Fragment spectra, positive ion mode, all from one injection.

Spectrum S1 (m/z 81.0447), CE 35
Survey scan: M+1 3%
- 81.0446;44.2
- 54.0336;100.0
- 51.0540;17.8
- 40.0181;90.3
Ion formula C4H5N2+; adduct and structure open. Retention time: 9.2 min.
Fragment ions: 81.0446 C4H5N2+ (precursor); 54.0336 C3H4N+; 40.0181 C2H2N+

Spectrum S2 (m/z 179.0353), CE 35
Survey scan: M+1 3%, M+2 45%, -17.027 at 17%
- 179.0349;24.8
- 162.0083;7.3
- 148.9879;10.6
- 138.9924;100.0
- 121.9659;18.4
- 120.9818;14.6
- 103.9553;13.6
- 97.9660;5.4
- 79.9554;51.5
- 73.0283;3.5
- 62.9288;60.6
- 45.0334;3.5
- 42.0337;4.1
Unassigned. Retention time: 9.2 min.

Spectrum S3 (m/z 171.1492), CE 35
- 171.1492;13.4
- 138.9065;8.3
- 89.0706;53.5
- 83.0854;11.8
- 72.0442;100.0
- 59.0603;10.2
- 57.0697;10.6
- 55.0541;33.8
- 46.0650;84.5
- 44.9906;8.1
3-Cyclohexyl-1,1-dimethylurea, CN(C)C(=O)NC1CCCCC1 or a close isomer (C9H18N2O, [M+H]+). Likely class: Organic carbonic acids and derivatives. Retention time: 9.3 min.
Fragment ions: 171.1492 C9H19N2O+ (precursor); 89.0706 C3H9N2O+; 83.0854 C6H11+; 72.0442 C3H6NO+; 59.0603 C2H7N2+; 57.0697 C4H9+; 55.0541 C4H7+; 46.0650 C2H8N+
Structure candidates for C9H18N2O [M+H]+, most likely first: 3-Cyclohexyl-1,1-dimethylurea, CN(C)C(=O)NC1CCCCC1 (0.46); something else (0.54)

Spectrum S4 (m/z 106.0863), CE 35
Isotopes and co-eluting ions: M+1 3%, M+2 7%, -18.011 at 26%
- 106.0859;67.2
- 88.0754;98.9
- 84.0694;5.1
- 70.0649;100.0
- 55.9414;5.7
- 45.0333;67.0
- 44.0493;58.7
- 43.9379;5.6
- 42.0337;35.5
Putatively Diethanolamine (C4H11NO2, [M+H]+): OCCNCCO. Retention time: 9.2 min.
Fragment ions: 106.0859 C4H12NO2+ (precursor); 88.0754 C4H10NO+; 70.0649 C4H8N+; 45.0333 C2H5O+; 44.0493 C2H6N+; 42.0337 C2H4N+

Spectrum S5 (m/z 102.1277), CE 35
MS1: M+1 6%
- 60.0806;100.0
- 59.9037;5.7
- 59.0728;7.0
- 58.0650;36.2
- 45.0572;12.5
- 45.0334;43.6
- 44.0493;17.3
Ion formula C6H16N+; adduct and structure open. Retention time: 9.2 min.
Fragment ions: 60.0806 C3H10N+; 58.0650 C3H8N+; 44.0493 C2H6N+

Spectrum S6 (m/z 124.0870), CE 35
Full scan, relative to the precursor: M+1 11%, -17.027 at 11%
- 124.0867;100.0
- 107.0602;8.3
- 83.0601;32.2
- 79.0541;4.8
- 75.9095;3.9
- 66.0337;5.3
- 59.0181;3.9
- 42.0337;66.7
Ion formula C6H10N3+; adduct and structure open. Retention time: 9.2 min.
Fragment ions: 124.0867 C6H10N3+ (precursor); 107.0602 C6H7N2+; 83.0601 C4H7N2+; 66.0337 C4H4N+; 42.0337 C2H4N+

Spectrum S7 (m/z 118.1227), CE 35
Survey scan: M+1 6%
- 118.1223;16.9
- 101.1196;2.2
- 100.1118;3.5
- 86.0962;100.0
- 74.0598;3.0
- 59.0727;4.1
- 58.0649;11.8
Ion formula C6H16NO+; adduct and structure open. Retention time: 9.3 min.
Fragment ions: 118.1223 C6H16NO+ (precursor); 86.0962 C5H12N+; 58.0649 C3H8N+

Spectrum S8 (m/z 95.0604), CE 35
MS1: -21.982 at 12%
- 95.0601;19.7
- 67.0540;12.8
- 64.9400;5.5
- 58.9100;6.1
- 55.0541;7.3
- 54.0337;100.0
Ion formula C5H7N2+; adduct and structure open. Retention time: 9.3 min.
Fragment ions: 95.0601 C5H7N2+ (precursor); 55.0541 C4H7+; 54.0337 C3H4N+

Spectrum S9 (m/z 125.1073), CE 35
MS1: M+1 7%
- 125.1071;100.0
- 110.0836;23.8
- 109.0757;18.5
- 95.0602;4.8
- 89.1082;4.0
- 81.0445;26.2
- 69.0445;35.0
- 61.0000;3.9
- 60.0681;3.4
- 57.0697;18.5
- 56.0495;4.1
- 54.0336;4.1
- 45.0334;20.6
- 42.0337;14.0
Ion formula C7H13N2+; adduct and structure open. Retention time: 9.2 min.
Fragment ions: 125.1071 C7H13N2+ (precursor); 109.0757 C6H9N2+; 95.0602 C5H7N2+; 81.0445 C4H5N2+; 69.0445 C3H5N2+; 57.0697 C4H9+; 56.0495 C3H6N+; 54.0336 C3H4N+; 42.0337 C2H4N+

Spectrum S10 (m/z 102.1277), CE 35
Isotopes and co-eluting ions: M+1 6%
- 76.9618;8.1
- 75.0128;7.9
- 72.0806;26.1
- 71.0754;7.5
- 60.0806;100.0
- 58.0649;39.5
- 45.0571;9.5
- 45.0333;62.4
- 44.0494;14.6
Ion formula C6H16N+; adduct and structure open. Likely class: Organonitrogen compounds. Retention time: 9.3 min.
Fragment ions: 72.0806 C4H10N+; 60.0806 C3H10N+; 58.0649 C3H8N+; 44.0494 C2H6N+

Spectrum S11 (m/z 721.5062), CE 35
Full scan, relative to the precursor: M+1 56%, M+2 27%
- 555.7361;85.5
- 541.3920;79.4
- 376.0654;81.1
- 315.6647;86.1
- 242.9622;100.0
Not annotated. Retention time: 9.2 min.

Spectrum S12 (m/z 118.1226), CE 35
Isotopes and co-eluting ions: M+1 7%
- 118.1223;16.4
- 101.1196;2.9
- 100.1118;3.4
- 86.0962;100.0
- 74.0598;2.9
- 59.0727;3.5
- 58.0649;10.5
Ion formula C6H16NO+; adduct and structure open. Retention time: 9.2 min.
Fragment ions: 118.1223 C6H16NO+ (precursor); 86.0962 C5H12N+; 58.0649 C3H8N+

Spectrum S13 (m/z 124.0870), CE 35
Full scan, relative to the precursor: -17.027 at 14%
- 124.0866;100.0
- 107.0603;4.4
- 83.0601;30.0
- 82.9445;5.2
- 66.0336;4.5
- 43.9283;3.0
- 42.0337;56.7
Ion formula C6H10N3+; adduct and structure open. Retention time: 9.1 min.
Fragment ions: 124.0866 C6H10N3+ (precursor); 107.0603 C6H7N2+; 83.0601 C4H7N2+; 66.0336 C4H4N+; 42.0337 C2H4N+

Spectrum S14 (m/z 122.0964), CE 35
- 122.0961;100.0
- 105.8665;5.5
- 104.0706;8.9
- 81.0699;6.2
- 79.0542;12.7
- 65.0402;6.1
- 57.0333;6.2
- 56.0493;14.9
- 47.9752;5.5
Ion formula C8H12N+; adduct and structure open. Retention time: 9.2 min.
Fragment ions: 122.0961 C8H12N+ (precursor); 81.0699 C6H9+; 79.0542 C6H7+; 56.0493 C3H6N+

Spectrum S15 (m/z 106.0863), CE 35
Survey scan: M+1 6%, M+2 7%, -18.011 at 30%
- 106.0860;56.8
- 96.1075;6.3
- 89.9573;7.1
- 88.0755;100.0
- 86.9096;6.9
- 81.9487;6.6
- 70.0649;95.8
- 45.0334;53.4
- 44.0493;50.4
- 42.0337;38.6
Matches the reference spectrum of Diethanolamine. Formula C4H11NO2, ion [M+H]+, structure OCCNCCO. Retention time: 9.3 min.
Fragment ions: 106.0860 C4H12NO2+ (precursor); 88.0755 C4H10NO+; 70.0649 C4H8N+; 45.0334 C2H5O+; 44.0493 C2H6N+; 42.0337 C2H4N+

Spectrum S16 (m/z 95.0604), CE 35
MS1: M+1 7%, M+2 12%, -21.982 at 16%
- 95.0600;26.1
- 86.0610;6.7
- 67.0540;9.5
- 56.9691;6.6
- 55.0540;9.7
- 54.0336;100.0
Ion formula C5H7N2+; adduct and structure open. Retention time: 9.2 min.
Fragment ions: 95.0600 C5H7N2+ (precursor); 55.0540 C4H7+; 54.0336 C3H4N+

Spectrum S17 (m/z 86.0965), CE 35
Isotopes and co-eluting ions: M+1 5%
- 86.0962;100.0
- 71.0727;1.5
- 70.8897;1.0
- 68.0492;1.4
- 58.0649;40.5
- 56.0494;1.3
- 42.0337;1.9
Ion formula C5H12N+; adduct and structure open. Retention time: 9.2 min.
Fragment ions: 86.0962 C5H12N+ (precursor); 58.0649 C3H8N+; 42.0337 C2H4N+

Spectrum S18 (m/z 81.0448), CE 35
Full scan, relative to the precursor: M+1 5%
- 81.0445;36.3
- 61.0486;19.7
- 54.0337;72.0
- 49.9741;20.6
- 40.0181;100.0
Ion formula C4H5N2+; adduct and structure open. Retention time: 9.2 min.
Fragment ions: 81.0445 C4H5N2+ (precursor); 54.0337 C3H4N+; 40.0181 C2H2N+

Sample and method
Organism: Homo sapiens
Acquired on: Thermo Orbitrap Fusion Lumos Tribrid
Health: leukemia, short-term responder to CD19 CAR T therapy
Material: CAR-T cells
Method: HILIC positive mode
Treatment: untreated control
Sample: outcome: Short term responders
Title: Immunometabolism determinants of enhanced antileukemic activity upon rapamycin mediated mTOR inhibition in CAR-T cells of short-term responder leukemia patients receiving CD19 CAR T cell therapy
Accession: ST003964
